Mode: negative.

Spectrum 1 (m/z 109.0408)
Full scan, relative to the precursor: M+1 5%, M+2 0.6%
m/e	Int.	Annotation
67.0303	100.0	C3H3N2- loss of C2H2O
109.0410	66.6	C5H5N2O- precursor
82.0300	22.7	C4H4NO- loss of HCN
41.9987	22.6	CNO- loss of C4H5N
50.0038	21.1	C3N- loss of C2H5NO
40.0193	15.6	C2H2N- loss of C3H3NO
65.0148	15.6	C3HN2- loss of C2H4O
58.0301	10.5
68.0144	3.9
74.0921	3.9
72.0751	3.8
80.0106	3.3
C5H5N2O-; most likely C5H6N2O as [M-H]-. No structure assigned. RT 1159 s. Energy setting: 77.
Structure candidates for C5H6N2O [M-H]-, most likely first: 0.30 N-[(Z)-2-cyanoethenyl]acetamide, CC(=O)NC=CC#N | 0.08 N-(1-cyanoethenyl)acetamide, C=C(C#N)NC(C)=O | 0.62 other

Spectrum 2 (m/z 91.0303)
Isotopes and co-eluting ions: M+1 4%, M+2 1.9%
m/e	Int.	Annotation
91.0304	100.0	C5H3N2- precursor
50.0037	30.8	C3N- loss of C2H3N
40.0194	13.5
64.0195	12.2	C4H2N- loss of HCN
64.0069	9.5	C3N2-•
57.0575	3.4
The ion is C5H3N2-. RT 1159 s. Energy setting: 77.

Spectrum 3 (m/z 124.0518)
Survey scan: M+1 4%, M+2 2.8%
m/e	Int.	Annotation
41.0146	100.0
82.0411	46.9	C3H4N3- loss of C2H2O
124.0517	25.9	C5H6N3O- precursor
82.0302	24.3	C4H4NO- loss of CH2N2
41.9986	12.4	CNO- loss of C4H6N2
66.0099	9.8
The ion is C5H6N3O-. RT 1159 s. Energy setting: 77.

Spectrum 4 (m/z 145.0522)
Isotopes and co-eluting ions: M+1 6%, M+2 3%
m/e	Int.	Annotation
118.0414	100.0	C6H4N3- loss of HCN
145.0526	37.5	C7H5N4- precursor
77.0148	16.4	C4HN2- loss of C3H4N2
57.9081	7.6
C7H5N4-; most likely C7H6N4 as [M-H]-. No structure assigned. RT 1159 s. Energy setting: 77.

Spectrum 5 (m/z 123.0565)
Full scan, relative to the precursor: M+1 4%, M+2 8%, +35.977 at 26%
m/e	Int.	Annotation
81.0462	100.0	C4H5N2- loss of C2H2O
123.0569	77.5	C6H7N2O- precursor
82.0299	39.6	C4H4NO- loss of C2H3N
58.0299	31.7	C2H4NO- loss of C4H3N
40.0192	30.9	C2H2N- loss of C4H5NO
The ion is C6H7N2O-. RT 1160 s. Energy setting: 77.

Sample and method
Sample origin: Escherichia coli
Instrument: Thermo Orbitrap Exploris 240
Sample: treatment: untreated growth control; material: bacterial cell pellet; strain: clinical isolate; time: 0 h
Data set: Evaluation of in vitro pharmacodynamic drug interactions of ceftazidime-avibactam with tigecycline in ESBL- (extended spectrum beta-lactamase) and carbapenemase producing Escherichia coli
